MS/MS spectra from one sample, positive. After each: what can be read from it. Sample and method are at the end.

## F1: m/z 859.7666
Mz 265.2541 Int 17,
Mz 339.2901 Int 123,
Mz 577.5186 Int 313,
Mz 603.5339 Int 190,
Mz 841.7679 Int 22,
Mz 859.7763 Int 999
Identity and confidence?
Ion C55H103O6+, likely [M+H]+ of C55H102O6; structure open. Class: Glycerolipids. It comes off at 10.6 min.
Fragment ions: 859.7763: precursor; 841.7679: C55H101O5+ (H2O lost); 603.5339: C39H71O4+; 577.5186: C37H69O4+; 339.2901: C21H39O3+; 265.2541: C18H33O+

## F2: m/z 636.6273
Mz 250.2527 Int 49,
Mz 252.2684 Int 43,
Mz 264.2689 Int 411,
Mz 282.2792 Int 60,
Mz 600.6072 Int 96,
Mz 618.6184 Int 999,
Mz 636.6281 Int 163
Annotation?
Fragments are those of a ceramide. Mass fits Cer 18:1;O2/23:0, C41H81NO3, as [M+H]+. It comes off at 8.7 min.
Fragment ions: 636.6281: precursor; 618.6184: C41H80NO2+ (H2O lost); 600.6072: C41H78NO+ (2 H2O lost); 282.2792: C18H36NO+; 264.2689: C18H34N+; 252.2684: C17H34N+; 250.2527: C17H32N+

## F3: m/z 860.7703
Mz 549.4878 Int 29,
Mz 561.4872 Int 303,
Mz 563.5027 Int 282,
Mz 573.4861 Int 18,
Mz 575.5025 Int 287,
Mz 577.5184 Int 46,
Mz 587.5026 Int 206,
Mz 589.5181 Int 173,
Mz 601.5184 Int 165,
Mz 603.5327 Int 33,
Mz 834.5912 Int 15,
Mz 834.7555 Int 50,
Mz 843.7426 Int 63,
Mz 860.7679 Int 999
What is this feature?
[M+NH4]+ of TG 51:3, C54H98O6 (rule-based lipid annotation). It comes off at 10.2 min.
Fragment ions: 860.7679: precursor; 843.7426: C54H99O6+ (NH3 lost); 834.7555: C52H100NO6+ (C2H2 lost); 603.5327: C39H71O4+; 601.5184: C39H69O4+; 589.5181: C38H69O4+; 587.5026: C38H67O4+; 577.5184: C37H69O4+; 575.5025: C37H67O4+; 573.4861: C37H65O4+; 563.5027: C36H67O4+; 561.4872: C36H65O4+; 549.4878: C35H65O4+

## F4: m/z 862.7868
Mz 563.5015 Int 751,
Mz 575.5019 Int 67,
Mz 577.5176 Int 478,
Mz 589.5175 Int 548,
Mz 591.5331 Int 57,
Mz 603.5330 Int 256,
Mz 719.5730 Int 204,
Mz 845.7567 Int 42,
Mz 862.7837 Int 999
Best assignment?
Level 3: TG 51:2 | C54H100O6 | [M+NH4]+. It comes off at 10.4 min.
Fragment ions: 862.7837: precursor; 845.7567: C54H101O6+ (NH3 lost); 603.5330: C39H71O4+; 591.5331: C38H71O4+; 589.5175: C38H69O4+; 577.5176: C37H69O4+; 575.5019: C37H67O4+; 563.5015: C36H67O4+

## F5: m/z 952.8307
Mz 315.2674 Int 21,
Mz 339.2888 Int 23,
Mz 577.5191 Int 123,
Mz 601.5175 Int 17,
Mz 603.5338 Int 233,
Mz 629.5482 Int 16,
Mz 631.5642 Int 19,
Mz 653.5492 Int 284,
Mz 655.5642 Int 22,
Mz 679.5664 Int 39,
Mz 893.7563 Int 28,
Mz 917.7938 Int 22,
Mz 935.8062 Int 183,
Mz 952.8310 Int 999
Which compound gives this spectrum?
Lipid: TG 58:6 (C61H106O6, [M+NH4]+). It comes off at 10.5 min.
Fragment ions: 952.8310: precursor; 935.8062: C61H107O6+ (NH3 lost); 917.7938: C61H105O5+ (H2O + NH3 lost); 893.7563: C58H101O6+ (C3H9N lost); 679.5664: C45H75O4+; 655.5642: C43H75O4+; 653.5492: C43H73O4+; 631.5642: C41H75O4+; 629.5482: C41H73O4+; 603.5338: C39H71O4+; 601.5175: C39H69O4+; 577.5191: C37H69O4+; 339.2888: C21H39O3+; 315.2674: C22H35O+

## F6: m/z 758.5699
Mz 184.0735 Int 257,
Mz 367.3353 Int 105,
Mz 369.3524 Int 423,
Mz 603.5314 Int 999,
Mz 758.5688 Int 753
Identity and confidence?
Composition C42H81NO8P+; not identified further. Class: Glycerophospholipids. It comes off at 10.4 min.
Fragment ions: 758.5688: precursor; 369.3524: C27H45+; 367.3353: C27H43+; 184.0735: C5H15NO4P+

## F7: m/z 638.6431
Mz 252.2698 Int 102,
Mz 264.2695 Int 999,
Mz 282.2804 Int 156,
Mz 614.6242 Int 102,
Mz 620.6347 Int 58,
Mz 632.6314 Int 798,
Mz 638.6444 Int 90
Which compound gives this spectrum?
Ion C41H84NO3+, likely [M+H]+ of C41H83NO3; structure open. Class: Sphingolipids. It comes off at 8.9 min.
Fragment ions: 638.6444: precursor; 620.6347: C41H82NO2+ (H2O lost); 282.2804: C18H36NO+; 264.2695: C18H34N+; 252.2698: C17H34N+

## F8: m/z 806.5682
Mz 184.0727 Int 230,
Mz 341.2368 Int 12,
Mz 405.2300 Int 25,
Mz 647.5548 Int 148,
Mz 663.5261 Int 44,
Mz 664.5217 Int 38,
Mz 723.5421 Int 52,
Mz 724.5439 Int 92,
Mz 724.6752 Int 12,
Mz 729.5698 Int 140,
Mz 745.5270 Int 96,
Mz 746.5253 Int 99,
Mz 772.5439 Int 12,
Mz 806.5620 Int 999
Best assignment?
[M+H]+ of PC 38:6, C46H80NO8P (rule-based lipid annotation). Sum composition; the individual chains are not resolved. It comes off at 8.8 min.
Fragment ions: 806.5620: precursor; 746.5253: C44H75O7P+•; 724.5439: C45H75NO4P+ (CH6O4 lost); 647.5548: C41H76O3P+ (C5H5NO5 lost); 184.0727: C5H15NO4P+

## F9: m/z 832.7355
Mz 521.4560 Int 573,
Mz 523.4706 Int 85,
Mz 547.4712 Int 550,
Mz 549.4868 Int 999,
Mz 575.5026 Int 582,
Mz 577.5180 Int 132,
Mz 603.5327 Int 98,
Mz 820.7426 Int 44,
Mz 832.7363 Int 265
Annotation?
Level 3: TG 49:3 | C52H94O6 | [M+NH4]+. It comes off at 10.0 min.
Fragment ions: 832.7363: precursor; 603.5327: C39H71O4+; 577.5180: C37H69O4+; 575.5026: C37H67O4+; 549.4868: C35H65O4+; 547.4712: C35H63O4+; 523.4706: C33H63O4+; 521.4560: C33H61O4+

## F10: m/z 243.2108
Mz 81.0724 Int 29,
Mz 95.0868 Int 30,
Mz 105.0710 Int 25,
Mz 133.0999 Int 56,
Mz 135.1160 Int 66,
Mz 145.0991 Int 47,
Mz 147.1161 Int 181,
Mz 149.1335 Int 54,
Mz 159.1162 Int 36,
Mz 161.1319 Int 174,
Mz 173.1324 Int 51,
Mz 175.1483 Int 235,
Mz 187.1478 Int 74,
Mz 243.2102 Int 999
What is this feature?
Composition C18H27+; not identified further. It comes off at 11.0 min.
Fragment ions: 243.2102: precursor; 187.1478: C14H19+ (C4H8 lost); 175.1483: C13H19+ (C5H8 lost); 173.1324: C13H17+ (C5H10 lost); 161.1319: C12H17+ (C6H10 lost); 159.1162: C12H15+ (C6H12 lost); 149.1335: C11H17+ (C7H10 lost); 147.1161: C11H15+ (C7H12 lost); 135.1160: C10H15+ (C8H12 lost); 105.0710: C8H9+ (C10H18 lost); 95.0868: C7H11+ (C11H16 lost)

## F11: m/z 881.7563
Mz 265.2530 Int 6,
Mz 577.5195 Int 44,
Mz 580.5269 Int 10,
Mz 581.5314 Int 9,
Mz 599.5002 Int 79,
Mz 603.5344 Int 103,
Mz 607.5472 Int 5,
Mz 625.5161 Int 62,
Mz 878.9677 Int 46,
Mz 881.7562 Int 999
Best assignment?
Ion C55H102NaO6+, likely [M+Na]+ of C55H102O6; structure open. Class: Glycerolipids. It comes off at 10.6 min.
Fragment ions: 881.7562: precursor; 625.5161: C39H70NaO4+; 607.5472: C40H72NaO2+; 599.5002: C37H68NaO4+; 265.2530: C18H33O+

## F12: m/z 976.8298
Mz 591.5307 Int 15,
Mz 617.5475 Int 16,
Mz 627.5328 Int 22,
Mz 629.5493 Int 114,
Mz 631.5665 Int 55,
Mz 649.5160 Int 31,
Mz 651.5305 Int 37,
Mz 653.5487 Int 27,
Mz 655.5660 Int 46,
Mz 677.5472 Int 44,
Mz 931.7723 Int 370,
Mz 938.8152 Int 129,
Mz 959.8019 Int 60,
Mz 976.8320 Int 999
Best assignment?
Composition C63H110NO6+; not identified further. Class: Glycerolipids. It comes off at 10.5 min.
Fragment ions: 976.8320: precursor; 959.8019: C63H107O6+ (NH3 lost); 938.8152: C60H108NO6+ (C3H2 lost); 931.7723: C61H103O6+ (C2H7N lost); 677.5472: C45H73O4+; 655.5660: C43H75O4+; 653.5487: C43H73O4+; 649.5160: C43H69O4+; 631.5665: C41H75O4+; 629.5493: C41H73O4+; 627.5328: C41H71O4+; 617.5475: C40H73O4+

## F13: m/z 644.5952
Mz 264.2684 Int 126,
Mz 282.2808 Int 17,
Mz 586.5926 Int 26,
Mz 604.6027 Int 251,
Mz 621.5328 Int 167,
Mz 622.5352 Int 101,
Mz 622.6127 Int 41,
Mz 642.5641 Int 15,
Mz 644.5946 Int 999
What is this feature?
Ion C40H79NNaO3+, likely [M+Na]+ of C40H79NO3; structure open. Class: Sphingolipids. It comes off at 8.5 min.
Fragment ions: 644.5946: precursor; 282.2808: C18H36NO+

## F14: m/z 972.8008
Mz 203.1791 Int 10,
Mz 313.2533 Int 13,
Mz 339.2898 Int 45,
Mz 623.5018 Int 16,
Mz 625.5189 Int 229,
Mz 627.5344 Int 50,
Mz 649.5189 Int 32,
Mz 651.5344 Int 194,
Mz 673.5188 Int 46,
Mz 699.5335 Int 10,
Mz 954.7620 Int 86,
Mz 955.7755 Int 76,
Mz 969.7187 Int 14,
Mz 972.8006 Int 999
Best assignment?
triacylglycerol; TG 60:10; C63H102O6; [M+NH4]+. Sum composition; the individual chains are not resolved. It comes off at 10.2 min.
Fragment ions: 972.8006: precursor; 955.7755: C63H103O6+ (NH3 lost); 699.5335: C47H71O4+; 673.5188: C45H69O4+; 651.5344: C43H71O4+; 649.5189: C43H69O4+; 627.5344: C41H71O4+; 625.5189: C41H69O4+; 623.5018: C41H67O4+; 339.2898: C21H39O3+; 313.2533: C22H33O+; 203.1791: C15H23+

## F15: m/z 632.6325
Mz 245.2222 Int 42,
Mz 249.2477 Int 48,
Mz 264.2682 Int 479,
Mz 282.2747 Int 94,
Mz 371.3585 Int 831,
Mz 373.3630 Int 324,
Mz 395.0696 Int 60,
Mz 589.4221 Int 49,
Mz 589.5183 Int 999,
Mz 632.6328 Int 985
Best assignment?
Level 3: Cer 18:1;O2/24:0 | C42H83NO3 | [M+H-H2O]+. It comes off at 10.5 min.
Fragment ions: 632.6328: precursor; 264.2682: C18H34N+

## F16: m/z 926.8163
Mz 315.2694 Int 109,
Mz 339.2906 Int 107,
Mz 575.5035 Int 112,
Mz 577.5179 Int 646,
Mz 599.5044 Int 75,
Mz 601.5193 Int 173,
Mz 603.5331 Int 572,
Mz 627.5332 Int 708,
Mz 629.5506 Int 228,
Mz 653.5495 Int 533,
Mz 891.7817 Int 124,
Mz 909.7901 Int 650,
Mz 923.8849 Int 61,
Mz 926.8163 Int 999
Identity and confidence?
Level 3: TG 56:5 | C59H104O6 | [M+NH4]+. Only the total of carbons and double bonds is known. It comes off at 10.5 min.
Fragment ions: 926.8163: precursor; 909.7901: C59H105O6+ (NH3 lost); 891.7817: C59H103O5+ (H2O + NH3 lost); 653.5495: C43H73O4+; 629.5506: C41H73O4+; 627.5332: C41H71O4+; 603.5331: C39H71O4+; 601.5193: C39H69O4+; 599.5044: C39H67O4+; 577.5179: C37H69O4+; 575.5035: C37H67O4+; 339.2906: C21H39O3+; 315.2694: C22H35O+

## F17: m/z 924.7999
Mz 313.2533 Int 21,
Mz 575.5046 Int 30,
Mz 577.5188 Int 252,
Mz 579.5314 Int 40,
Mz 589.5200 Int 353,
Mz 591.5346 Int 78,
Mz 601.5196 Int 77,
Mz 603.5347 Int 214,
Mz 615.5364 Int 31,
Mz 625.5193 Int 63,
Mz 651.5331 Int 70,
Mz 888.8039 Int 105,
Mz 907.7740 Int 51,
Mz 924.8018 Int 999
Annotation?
Composition C59H106NO6+; not identified further. Class: Glycerolipids. It comes off at 10.5 min.
Fragment ions: 924.8018: precursor; 907.7740: C59H103O6+ (NH3 lost); 651.5331: C43H71O4+; 625.5193: C41H69O4+; 615.5364: C40H71O4+; 603.5347: C39H71O4+; 601.5196: C39H69O4+; 591.5346: C38H71O4+; 589.5200: C38H69O4+; 577.5188: C37H69O4+; 575.5046: C37H67O4+; 313.2533: C22H33O+

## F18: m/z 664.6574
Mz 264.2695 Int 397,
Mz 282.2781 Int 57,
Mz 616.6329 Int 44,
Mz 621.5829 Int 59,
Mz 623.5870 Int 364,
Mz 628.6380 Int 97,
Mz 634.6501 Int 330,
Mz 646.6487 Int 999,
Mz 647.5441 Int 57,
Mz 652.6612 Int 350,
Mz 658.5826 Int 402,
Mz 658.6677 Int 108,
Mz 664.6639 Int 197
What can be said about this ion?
[M+H]+ of Cer 18:1;O2/25:0, C43H85NO3 (rule-based lipid annotation). It comes off at 9.0 min.
Fragment ions: 664.6639: precursor; 646.6487: C43H84NO2+ (H2O lost); 634.6501: C42H84NO2+ (CH2O lost); 628.6380: C43H82NO+ (2 H2O lost); 282.2781: C18H36NO+; 264.2695: C18H34N+

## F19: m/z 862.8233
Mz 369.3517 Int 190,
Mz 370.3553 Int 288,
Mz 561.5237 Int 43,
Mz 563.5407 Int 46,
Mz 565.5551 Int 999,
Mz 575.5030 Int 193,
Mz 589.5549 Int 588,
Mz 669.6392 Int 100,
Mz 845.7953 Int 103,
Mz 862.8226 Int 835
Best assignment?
Tentative: TG O-52:2 (C55H104O5, [M+NH4]+). (ether triacylglycerol). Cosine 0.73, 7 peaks. It comes off at 11.0 min.
Fragment ions: 862.8226: precursor; 565.5551: C37H73O3+

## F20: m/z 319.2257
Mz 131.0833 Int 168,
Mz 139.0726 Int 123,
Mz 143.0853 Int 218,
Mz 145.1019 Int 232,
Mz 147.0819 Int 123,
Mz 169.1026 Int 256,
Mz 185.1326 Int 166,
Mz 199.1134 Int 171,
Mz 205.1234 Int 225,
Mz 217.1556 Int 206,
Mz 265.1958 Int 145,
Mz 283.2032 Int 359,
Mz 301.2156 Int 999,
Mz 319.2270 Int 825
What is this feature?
Composition C20H31O3+; not identified further. It comes off at 8.5 min.
Fragment ions: 319.2270: precursor; 301.2156: C20H29O2+ (H2O lost); 265.1958: C20H25+ (3 H2O lost); 205.1234: C13H17O2+ (C7H14O lost); 185.1326: C14H17+ (C6H14O3 lost); 169.1026: C13H13+ (C7H18O3 lost); 145.1019: C11H13+ (C9H18O3 lost); 143.0853: C11H11+ (C9H20O3 lost)

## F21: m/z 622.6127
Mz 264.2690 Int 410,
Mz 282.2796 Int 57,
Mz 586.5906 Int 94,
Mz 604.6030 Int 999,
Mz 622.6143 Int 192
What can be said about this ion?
ceramide; Cer 18:1;O2/22:0; C40H79NO3; [M+H]+. It comes off at 8.4 min.
Fragment ions: 622.6143: precursor; 604.6030: C40H78NO2+ (H2O lost); 586.5906: C40H76NO+ (2 H2O lost); 282.2796: C18H36NO+; 264.2690: C18H34N+

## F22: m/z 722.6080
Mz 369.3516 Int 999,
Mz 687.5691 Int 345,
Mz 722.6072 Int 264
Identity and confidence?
Lipid CE 20:4;O2 (C47H76O4, [M+NH4]+); chains and positions are not fixed. It comes off at 8.7 min.
Fragment ions: 722.6072: precursor; 687.5691: C47H75O3+ (H2O + NH3 lost); 369.3516: C27H45+

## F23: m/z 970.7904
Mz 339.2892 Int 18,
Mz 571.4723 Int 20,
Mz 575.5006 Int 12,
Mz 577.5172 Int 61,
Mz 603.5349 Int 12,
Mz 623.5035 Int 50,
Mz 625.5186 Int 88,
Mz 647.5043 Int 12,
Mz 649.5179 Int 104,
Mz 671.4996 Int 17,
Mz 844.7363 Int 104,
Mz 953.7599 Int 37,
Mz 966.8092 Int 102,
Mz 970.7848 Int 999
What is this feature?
Composition C63H104NO6+; not identified further. Class: Glycerolipids. It comes off at 10.1 min.
Fragment ions: 970.7848: precursor; 953.7599: C63H101O6+ (NH3 lost); 649.5179: C43H69O4+; 647.5043: C43H67O4+; 625.5186: C41H69O4+; 623.5035: C41H67O4+; 603.5349: C39H71O4+; 577.5172: C37H69O4+; 575.5006: C37H67O4+; 571.4723: C37H63O4+; 339.2892: C21H39O3+

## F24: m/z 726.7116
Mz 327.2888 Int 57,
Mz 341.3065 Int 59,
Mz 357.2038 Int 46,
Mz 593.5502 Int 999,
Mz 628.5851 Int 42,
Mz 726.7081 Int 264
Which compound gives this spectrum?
No annotation. It comes off at 8.7 min.

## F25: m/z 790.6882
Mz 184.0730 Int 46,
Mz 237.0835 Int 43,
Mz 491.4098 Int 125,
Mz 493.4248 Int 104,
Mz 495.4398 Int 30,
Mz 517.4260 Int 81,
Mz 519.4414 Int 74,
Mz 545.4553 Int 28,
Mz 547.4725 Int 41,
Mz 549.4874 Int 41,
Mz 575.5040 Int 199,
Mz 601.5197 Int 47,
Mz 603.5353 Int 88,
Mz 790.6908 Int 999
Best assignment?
Level 3: TG 46:3 | C49H88O6 | [M+NH4]+. It comes off at 9.6 min.
Fragment ions: 790.6908: precursor; 603.5353: C39H71O4+ (C10H21NO2 lost); 601.5197: C39H69O4+ (C10H23NO2 lost); 575.5040: C37H67O4+; 549.4874: C35H65O4+; 547.4725: C35H63O4+; 545.4553: C35H61O4+; 519.4414: C33H59O4+; 517.4260: C33H57O4+; 495.4398: C31H59O4+; 493.4248: C31H57O4+; 491.4098: C31H55O4+

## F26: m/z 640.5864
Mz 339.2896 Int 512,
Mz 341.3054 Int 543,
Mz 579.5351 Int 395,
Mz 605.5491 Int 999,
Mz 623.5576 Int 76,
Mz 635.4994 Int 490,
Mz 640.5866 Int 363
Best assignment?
[M+NH4]+ of DG 18:0_18:1, C39H74O5 (rule-based lipid annotation). It comes off at 8.4 min.
Fragment ions: 640.5866: precursor; 605.5491: C39H73O4+ (H2O + NH3 lost); 579.5351: C37H71O4+ (C2H7NO lost); 341.3054: C21H41O3+; 339.2896: C21H39O3+

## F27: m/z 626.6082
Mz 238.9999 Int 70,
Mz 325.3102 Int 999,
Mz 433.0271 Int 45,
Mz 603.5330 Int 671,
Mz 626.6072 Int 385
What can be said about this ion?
Ion C39H80NO4+, likely [M+NH4]+ of C39H76O4; structure open. It comes off at 9.7 min.
Candidates for C39H76O4 [M+NH4]+, with the chance of each: 0.30 2-octadecanoyloxypropyl octadecanoate, CCCCCCCCCCCCCCCCCC(=O)OCC(C)OC(=O)CCCCCCCCCCCCCCCCC; 0.08 3-octadecanoyloxypropyl octadecanoate, CCCCCCCCCCCCCCCCCC(=O)OCCCOC(=O)CCCCCCCCCCCCCCCCC; 0.05 2-(16-methylheptadecanoyloxy)propyl 16-methylheptadecanoate, CC(C)CCCCCCCCCCCCCCC(=O)OCC(C)OC(=O)CCCCCCCCCCCCCCC(C)C; 0.04 2-(2-methylheptadecanoyloxy)propyl 2-methylheptadecanoate, CCCCCCCCCCCCCCCC(C)C(=O)OCC(C)OC(=O)C(C)CCCCCCCCCCCCCCC; 0.03 1-(16-methylheptadecanoyloxy)propyl 16-methylheptadecanoate, CCC(OC(=O)CCCCCCCCCCCCCCC(C)C)OC(=O)CCCCCCCCCCCCCCC(C)C; 0.50 something else
Fragment ions: 626.6072: precursor; 325.3102: C21H41O2+

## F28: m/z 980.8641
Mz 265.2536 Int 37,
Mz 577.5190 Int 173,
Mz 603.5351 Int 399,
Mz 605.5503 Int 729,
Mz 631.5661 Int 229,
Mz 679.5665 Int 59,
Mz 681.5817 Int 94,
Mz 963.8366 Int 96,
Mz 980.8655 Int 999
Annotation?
Lipid: TG 60:6 (C63H110O6, [M+NH4]+). It comes off at 10.8 min.
Fragment ions: 980.8655: precursor; 963.8366: C63H111O6+ (NH3 lost); 681.5817: C45H77O4+; 679.5665: C45H75O4+; 631.5661: C41H75O4+; 605.5503: C39H73O4+; 603.5351: C39H71O4+; 577.5190: C37H69O4+; 265.2536: C18H33O+

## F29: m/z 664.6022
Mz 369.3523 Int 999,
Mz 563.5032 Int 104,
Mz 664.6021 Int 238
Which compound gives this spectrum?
Fragments are those of a cholesteryl ester. Mass fits CE 18:3, C45H74O2, as [M+NH4]+. It comes off at 10.5 min.
Fragment ions: 664.6021: precursor; 563.5032: C39H65NO+•; 369.3523: C27H45+

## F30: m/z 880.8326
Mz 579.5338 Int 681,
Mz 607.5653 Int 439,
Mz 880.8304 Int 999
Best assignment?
Ion C55H110NO6+, likely [M+NH4]+ of C55H106O6; structure open. Class: Glycerolipids. It comes off at 11.0 min.
Fragment ions: 880.8304: precursor; 607.5653: C39H75O4+; 579.5338: C37H71O4+

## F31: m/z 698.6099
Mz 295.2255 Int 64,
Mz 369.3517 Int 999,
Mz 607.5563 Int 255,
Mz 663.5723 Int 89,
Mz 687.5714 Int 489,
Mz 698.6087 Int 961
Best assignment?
Composition C45H80NO4+; not identified further. Class: Steroids and steroid derivatives. It comes off at 8.5 min.
Fragment ions: 698.6087: precursor; 663.5723: C45H75O3+ (H2O + NH3 lost); 369.3517: C27H45+; 295.2255: C18H31O3+

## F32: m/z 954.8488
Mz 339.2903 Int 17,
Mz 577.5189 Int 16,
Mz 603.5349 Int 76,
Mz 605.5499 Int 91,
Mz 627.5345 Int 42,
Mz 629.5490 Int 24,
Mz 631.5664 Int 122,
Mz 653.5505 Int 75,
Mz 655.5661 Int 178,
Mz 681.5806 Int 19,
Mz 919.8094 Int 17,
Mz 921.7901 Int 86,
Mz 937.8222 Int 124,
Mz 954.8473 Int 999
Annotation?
Level 3: TG 58:5 | C61H108O6 | [M+NH4]+. It comes off at 10.7 min.
Fragment ions: 954.8473: precursor; 937.8222: C61H109O6+ (NH3 lost); 919.8094: C61H107O5+ (H2O + NH3 lost); 681.5806: C45H77O4+; 655.5661: C43H75O4+; 653.5505: C43H73O4+; 631.5664: C41H75O4+; 629.5490: C41H73O4+; 627.5345: C41H71O4+; 605.5499: C39H73O4+; 603.5349: C39H71O4+; 577.5189: C37H69O4+; 339.2903: C21H39O3+

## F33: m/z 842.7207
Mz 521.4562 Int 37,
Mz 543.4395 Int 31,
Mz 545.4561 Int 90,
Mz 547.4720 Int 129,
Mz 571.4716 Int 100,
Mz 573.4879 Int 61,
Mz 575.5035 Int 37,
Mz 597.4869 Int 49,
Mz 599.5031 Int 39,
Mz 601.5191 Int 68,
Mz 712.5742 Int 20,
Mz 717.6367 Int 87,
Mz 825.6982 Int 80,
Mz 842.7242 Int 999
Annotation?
Lipid: TG 50:5 (C53H92O6, [M+NH4]+). Sum composition; the individual chains are not resolved. It comes off at 9.8 min.
Fragment ions: 842.7242: precursor; 825.6982: C53H93O6+ (NH3 lost); 717.6367: C46H85O5+ (C7H11NO lost); 601.5191: C39H69O4+; 599.5031: C39H67O4+; 597.4869: C39H65O4+; 575.5035: C37H67O4+; 573.4879: C37H65O4+; 571.4716: C37H63O4+; 547.4720: C35H63O4+; 545.4561: C35H61O4+; 543.4395: C35H59O4+; 521.4562: C33H61O4+

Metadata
Species: Mus musculus
Sample metadata: material: plasma; treatment: Mediterranean diet (maternal); time: 10.1 months of age; method: QTOF positive mode
Study: Metabolomics Workbench ST000779 - GNPS - Lipidomics pilot project for mice exposure to bisphenol A and high fat diets
